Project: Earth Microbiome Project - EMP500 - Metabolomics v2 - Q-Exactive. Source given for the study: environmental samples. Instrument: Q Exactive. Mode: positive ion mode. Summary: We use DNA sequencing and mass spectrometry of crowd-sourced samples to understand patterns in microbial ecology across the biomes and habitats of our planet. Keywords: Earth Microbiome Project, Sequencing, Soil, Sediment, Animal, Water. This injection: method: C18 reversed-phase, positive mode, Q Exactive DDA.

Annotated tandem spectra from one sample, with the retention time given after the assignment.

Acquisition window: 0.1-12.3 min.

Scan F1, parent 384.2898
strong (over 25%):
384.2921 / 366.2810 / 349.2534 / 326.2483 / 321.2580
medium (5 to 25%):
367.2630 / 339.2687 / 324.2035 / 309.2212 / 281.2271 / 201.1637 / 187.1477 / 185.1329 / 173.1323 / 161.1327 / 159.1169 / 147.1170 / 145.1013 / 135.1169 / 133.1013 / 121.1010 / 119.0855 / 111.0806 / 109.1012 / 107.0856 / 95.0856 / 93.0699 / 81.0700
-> Composition C25H38NO2+; not identified further. Confidence 0.99. It comes off at 5.2 min.
Peaks: 384.2921 C25H38NO2+ (precursor); 367.2630 C25H35O2+ (loss of NH3); 349.2534 C25H33O+ (loss of H2O + NH3); 339.2687 C24H35O+ (loss of CH3NO); 326.2483 C22H32NO+ (loss of C3H6O); 321.2580 C24H33+ (loss of CH5NO2); 309.2212 C22H29O+ (loss of C3H9NO); 281.2271 C21H29+ (loss of C4H9NO2); 201.1637 C15H21+ (loss of C10H17NO2); 185.1329 C14H17+ (loss of C11H21NO2); 119.0855 C9H11+; 111.0806 C7H11O+; 109.1012 C8H13+; 107.0856 C8H11+; 95.0856 C7H11+; 93.0699 C7H9+; 81.0700 C6H9+

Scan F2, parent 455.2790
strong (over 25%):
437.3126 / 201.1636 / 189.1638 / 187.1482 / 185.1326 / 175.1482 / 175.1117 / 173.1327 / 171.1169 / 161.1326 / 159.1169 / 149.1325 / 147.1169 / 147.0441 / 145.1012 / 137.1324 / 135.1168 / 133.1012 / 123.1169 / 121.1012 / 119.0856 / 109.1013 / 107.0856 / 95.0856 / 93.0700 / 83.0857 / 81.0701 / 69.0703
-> Ion formula probably C28H39O5+. Confidence 0.90. It comes off at 4.8 min.
Peaks: 201.1636 C15H21+; 189.1638 C14H21+; 185.1326 C14H17+; 175.1117 C12H15O+; 147.0441 C9H7O2+; 137.1324 C10H17+; 119.0856 C9H11+; 109.1013 C8H13+; 107.0856 C8H11+; 95.0856 C7H11+; 93.0700 C7H9+; 83.0857 C6H11+; 81.0701 C6H9+; 69.0703 C5H9+

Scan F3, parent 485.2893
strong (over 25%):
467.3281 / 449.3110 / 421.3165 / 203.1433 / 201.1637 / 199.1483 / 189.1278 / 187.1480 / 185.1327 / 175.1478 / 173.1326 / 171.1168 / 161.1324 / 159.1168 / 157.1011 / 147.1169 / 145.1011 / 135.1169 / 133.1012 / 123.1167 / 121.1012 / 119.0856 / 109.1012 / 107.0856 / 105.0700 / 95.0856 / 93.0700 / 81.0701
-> Composition C29H41O6+; not identified further. Confidence 0.98. It comes off at 4.5 min.
Peaks: 203.1433 C14H19O+; 201.1637 C15H21+; 199.1483 C15H19+; 189.1278 C13H17O+; 185.1327 C14H17+; 119.0856 C9H11+; 109.1012 C8H13+; 107.0856 C8H11+; 105.0700 C8H9+; 95.0856 C7H11+; 93.0700 C7H9+; 81.0701 C6H9+

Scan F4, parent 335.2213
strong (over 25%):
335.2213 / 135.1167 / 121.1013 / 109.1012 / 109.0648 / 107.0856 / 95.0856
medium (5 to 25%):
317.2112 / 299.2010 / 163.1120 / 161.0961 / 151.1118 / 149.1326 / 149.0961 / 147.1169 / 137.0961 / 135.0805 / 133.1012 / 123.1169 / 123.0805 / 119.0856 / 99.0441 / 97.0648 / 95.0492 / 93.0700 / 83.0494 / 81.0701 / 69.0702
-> Level 3: related to the [M+H]+ ion of 5-(1,2,4a,5-tetramethyl-7-oxo-3,4,8,8a-tetrahydro-2H-naphthalen-1-yl)-3-methylpentanoic acid, CC1=CC(=O)CC2C1(C)CCC(C)C2(C)CCC(C)CC(=O)O, with +O -H2 (+13.9793 Da). Ion C20H31O4+, neutral C20H30O4. The link is tentative. It comes off at 4.5 min.
Peaks: 335.2213 C20H31O4+ (precursor); 317.2112 C20H29O3+ (loss of H2O); 299.2010 C20H27O2+ (loss of 2 H2O); 163.1120 C11H15O+ (loss of C9H16O3); 161.0961 C11H13O+ (loss of C9H18O3); 151.1118 C10H15O+ (loss of C10H16O3); 149.0961 C10H13O+ (loss of C10H18O3); 137.0961 C9H13O+ (loss of C11H18O3); 135.0805 C9H11O+; 123.0805 C8H11O+; 119.0856 C9H11+; 109.1012 C8H13+; 109.0648 C7H9O+; 107.0856 C8H11+; 97.0648 C6H9O+; 95.0856 C7H11+; 95.0492 C6H7O+; 93.0700 C7H9+; 83.0494 C5H7O+; 81.0701 C6H9+; 69.0702 C5H9+

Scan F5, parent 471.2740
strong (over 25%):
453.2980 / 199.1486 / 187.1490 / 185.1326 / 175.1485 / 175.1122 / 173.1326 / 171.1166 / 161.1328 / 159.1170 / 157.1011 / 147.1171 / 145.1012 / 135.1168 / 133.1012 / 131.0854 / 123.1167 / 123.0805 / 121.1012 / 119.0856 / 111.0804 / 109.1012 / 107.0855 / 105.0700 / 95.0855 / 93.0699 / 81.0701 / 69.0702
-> Composition C28H39O6+; not identified further. Confidence 0.99. It comes off at 4.6 min.
Peaks: 199.1486 C15H19+; 185.1326 C14H17+; 175.1122 C12H15O+; 123.0805 C8H11O+; 119.0856 C9H11+; 111.0804 C7H11O+; 109.1012 C8H13+; 107.0855 C8H11+; 105.0700 C8H9+; 95.0855 C7H11+; 93.0699 C7H9+; 81.0701 C6H9+; 69.0702 C5H9+

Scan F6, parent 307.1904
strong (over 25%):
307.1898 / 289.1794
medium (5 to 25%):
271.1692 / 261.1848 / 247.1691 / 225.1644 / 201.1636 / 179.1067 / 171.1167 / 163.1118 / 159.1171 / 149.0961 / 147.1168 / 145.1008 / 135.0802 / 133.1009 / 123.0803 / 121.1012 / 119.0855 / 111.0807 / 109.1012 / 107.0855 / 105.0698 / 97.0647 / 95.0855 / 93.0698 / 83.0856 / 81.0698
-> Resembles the [M+H-H2O]+ spectrum of 12,15-dihydroxy-7-methyl-8-oxabicyclo[11.3.0]hexadeca-2,10-dien-9-one (CC1CCCC=CC2CC(O)CC2C(O)C=CC(=O)O1, m/z 263.1642); the precursor differs by +C2H4O. Ion formula C18H27O4+. The scaffold is a hypothesis. It comes off at 4.3 min.
Peaks: 307.1898 C18H27O4+ (precursor); 289.1794 C18H25O3+ (loss of H2O); 271.1692 C18H23O2+ (loss of 2 H2O); 261.1848 C17H25O2+ (loss of CH2O2); 179.1067 C11H15O2+ (loss of C7H12O2); 163.1118 C11H15O+ (loss of C7H12O3); 149.0961 C10H13O+ (loss of C8H14O3); 135.0802 C9H11O+ (loss of C9H16O3); 123.0803 C8H11O+ (loss of C10H16O3); 119.0855 C9H11+ (loss of C9H16O4); 111.0807 C7H11O+ (loss of C11H16O3); 109.1012 C8H13+ (loss of C10H14O4); 107.0855 C8H11+; 105.0698 C8H9+; 95.0855 C7H11+; 93.0698 C7H9+; 83.0856 C6H11+; 81.0698 C6H9+

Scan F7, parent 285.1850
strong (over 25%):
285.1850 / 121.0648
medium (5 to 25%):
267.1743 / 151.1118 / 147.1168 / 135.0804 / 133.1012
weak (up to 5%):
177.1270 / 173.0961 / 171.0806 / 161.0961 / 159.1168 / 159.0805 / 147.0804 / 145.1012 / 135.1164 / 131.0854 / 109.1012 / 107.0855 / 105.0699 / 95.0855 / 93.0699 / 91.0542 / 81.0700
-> Putatively Androsta-1,4-Dien-3,17-Dione (C19H24O2, [M+H]+): CC12C=CC(=O)C=C1CCC1C2CCC2(C)C(=O)CCC12. It comes off at 4.8 min.
Peaks: 285.1850 C19H25O2+ (precursor); 267.1743 C19H23O+ (loss of H2O); 173.0961 C12H13O+ (loss of C7H12O); 171.0806 C12H11O+ (loss of C7H14O); 151.1118 C10H15O+ (loss of C9H10O); 147.0804 C10H11O+ (loss of C9H14O); 135.0804 C9H11O+ (loss of C10H14O); 121.0648 C8H9O+ (loss of C11H16O); 109.1012 C8H13+ (loss of C11H12O2); 107.0855 C8H11+ (loss of C11H14O2); 105.0699 C8H9+ (loss of C11H16O2); 95.0855 C7H11+ (loss of C12H14O2); 93.0699 C7H9+ (loss of C12H16O2); 91.0542 C7H7+ (loss of C12H18O2); 81.0700 C6H9+

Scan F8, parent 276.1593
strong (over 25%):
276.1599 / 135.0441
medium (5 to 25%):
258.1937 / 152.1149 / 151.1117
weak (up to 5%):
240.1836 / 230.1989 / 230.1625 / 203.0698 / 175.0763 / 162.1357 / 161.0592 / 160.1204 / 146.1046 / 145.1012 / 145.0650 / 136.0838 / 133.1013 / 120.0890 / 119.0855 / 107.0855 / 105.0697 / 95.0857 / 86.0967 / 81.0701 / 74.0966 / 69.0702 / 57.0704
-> Composition C16H22NO3+; not identified further. Confidence 1.00. It comes off at 5.1 min.
Peaks: 276.1599 C16H22NO3+ (precursor); 203.0698 C12H11O3+ (loss of C4H11N); 161.0592 C10H9O2+ (loss of C6H13NO); 151.1117 C10H15O+ (loss of C6H7NO2); 135.0441 C8H7O2+ (loss of C8H15NO); 119.0855 C9H11+ (loss of C7H11NO3)

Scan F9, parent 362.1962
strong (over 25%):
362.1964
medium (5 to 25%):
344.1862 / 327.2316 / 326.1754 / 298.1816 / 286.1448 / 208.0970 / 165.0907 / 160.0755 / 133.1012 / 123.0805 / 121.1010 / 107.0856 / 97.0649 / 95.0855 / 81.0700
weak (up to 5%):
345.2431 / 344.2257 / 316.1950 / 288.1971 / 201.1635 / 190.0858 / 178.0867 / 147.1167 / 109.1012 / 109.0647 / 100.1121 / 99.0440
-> Composition C20H28NO5+; not identified further. Confidence 0.98. It comes off at 4.5 min.
Peaks: 362.1964 C20H28NO5+ (precursor); 344.1862 C20H26NO4+ (loss of H2O); 326.1754 C20H24NO3+ (loss of 2 H2O); 286.1448 C17H20NO3+ (loss of C3H8O2); 208.0970 C11H14NO3+ (loss of C9H14O2); 201.1635 C15H21+ (loss of C5H7NO5); 190.0858 C11H12NO2+ (loss of C9H16O3); 178.0867 C10H12NO2+ (loss of C10H16O3); 165.0907 C10H13O2+ (loss of C10H15NO3); 160.0755 C10H10NO+; 123.0805 C8H11O+; 109.1012 C8H13+; 109.0647 C7H9O+; 107.0856 C8H11+; 100.1121 C6H14N+; 99.0440 C5H7O2+; 97.0649 C6H9O+; 95.0855 C7H11+; 81.0700 C6H9+

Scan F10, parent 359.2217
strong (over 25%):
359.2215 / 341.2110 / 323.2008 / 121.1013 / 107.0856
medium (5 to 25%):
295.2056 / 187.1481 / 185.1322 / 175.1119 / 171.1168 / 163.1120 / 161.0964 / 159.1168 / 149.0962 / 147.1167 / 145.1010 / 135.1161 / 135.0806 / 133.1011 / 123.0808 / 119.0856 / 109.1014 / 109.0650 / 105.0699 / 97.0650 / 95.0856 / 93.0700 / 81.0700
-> Level 3: related to the [M+H]+ ion of 7-ethenyl-1,4a,7-trimethyl-6-oxo-2,3,4,8,8a,9,10,10a-octahydrophenanthrene-1-carboxylic acid, C=CC1(C)CC2CCC3C(C)(C(=O)O)CCCC3(C)C2=CC1=O, with +C2H2O (+42.0106 Da). Formula C22H30O4, [M+H]+. The formula is firmer than the structure. It comes off at 4.7 min.
Peaks: 359.2215 C22H31O4+ (precursor); 295.2056 C21H27O+ (loss of CH2O2 + H2O); 175.1119 C12H15O+ (loss of C10H16O3); 163.1120 C11H15O+ (loss of C11H16O3); 161.0964 C11H13O+ (loss of C11H18O3); 149.0962 C10H13O+; 135.0806 C9H11O+; 123.0808 C8H11O+; 119.0856 C9H11+; 109.1014 C8H13+; 109.0650 C7H9O+; 107.0856 C8H11+; 105.0699 C8H9+; 95.0856 C7H11+; 93.0700 C7H9+; 81.0700 C6H9+

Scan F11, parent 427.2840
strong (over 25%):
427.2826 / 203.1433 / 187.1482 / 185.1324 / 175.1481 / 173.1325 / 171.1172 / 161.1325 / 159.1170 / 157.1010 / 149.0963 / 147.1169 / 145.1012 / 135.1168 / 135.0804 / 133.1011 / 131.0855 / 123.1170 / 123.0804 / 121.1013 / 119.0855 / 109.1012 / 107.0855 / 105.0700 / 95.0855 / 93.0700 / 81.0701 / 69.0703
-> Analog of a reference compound (CC1(C(=O)O)CCC2(C)CCC3(C)C(=C2C1)CC(=O)C1C2(C)CCC(=O)C(C)(C)C2CCC13C); mass difference -42.0470, -C3H6. Ion C27H39O4+, neutral C27H38O4. The link is tentative. It comes off at 4.7 min.
Peaks: 427.2826 C27H39O4+ (precursor); 149.0963 C10H13O+; 135.0804 C9H11O+; 123.0804 C8H11O+; 119.0855 C9H11+; 109.1012 C8H13+; 107.0855 C8H11+; 105.0700 C8H9+; 95.0855 C7H11+; 93.0700 C7H9+; 81.0701 C6H9+; 69.0703 C5H9+

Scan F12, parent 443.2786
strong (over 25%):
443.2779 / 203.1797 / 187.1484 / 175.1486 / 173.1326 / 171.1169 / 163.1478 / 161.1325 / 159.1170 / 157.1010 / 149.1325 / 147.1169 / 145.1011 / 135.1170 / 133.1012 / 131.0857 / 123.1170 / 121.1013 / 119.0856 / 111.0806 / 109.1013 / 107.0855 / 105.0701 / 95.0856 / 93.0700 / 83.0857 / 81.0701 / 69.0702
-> Level 3: related to the [M+H]+ ion of Bufalin, CC12CCC(O)CC1CCC1C2CCC2(C)C(c3ccc(=O)oc3)CCC12O, with +C3H4O (+56.0262 Da). So [M+H]+ of C27H38O5. The scaffold is a hypothesis. It comes off at 4.7 min.
Peaks: 443.2779 C27H39O5+ (precursor); 119.0856 C9H11+; 109.1013 C8H13+; 107.0855 C8H11+; 105.0701 C8H9+; 95.0856 C7H11+; 93.0700 C7H9+; 83.0857 C6H11+; 81.0701 C6H9+

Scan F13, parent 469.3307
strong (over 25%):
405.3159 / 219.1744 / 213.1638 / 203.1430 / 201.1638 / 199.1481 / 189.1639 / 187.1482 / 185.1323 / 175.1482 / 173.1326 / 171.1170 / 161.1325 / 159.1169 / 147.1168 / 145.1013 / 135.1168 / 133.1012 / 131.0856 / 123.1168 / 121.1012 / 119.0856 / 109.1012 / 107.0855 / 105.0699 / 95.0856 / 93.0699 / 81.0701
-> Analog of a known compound (C=C(C)C1CCC2(C(=O)O)CCC3(C)C(CCC4C5(C)CCC(=O)C(C)(C)C5C(O)CC43C)C12); mass difference -2.0157, -H2. That gives C30H44O4 ([M+H]+). Suggests two fewer hydrogens (one more ring or double bond). The formula is firmer than the structure. It comes off at 4.6 min.
Peaks: 405.3159 C29H41O+ (loss of CH2O2 + H2O); 219.1744 C15H23O+; 213.1638 C16H21+; 203.1430 C14H19O+; 201.1638 C15H21+; 199.1481 C15H19+; 189.1639 C14H21+; 185.1323 C14H17+; 119.0856 C9H11+; 109.1012 C8H13+; 107.0855 C8H11+; 105.0699 C8H9+; 95.0856 C7H11+; 93.0699 C7H9+; 81.0701 C6H9+
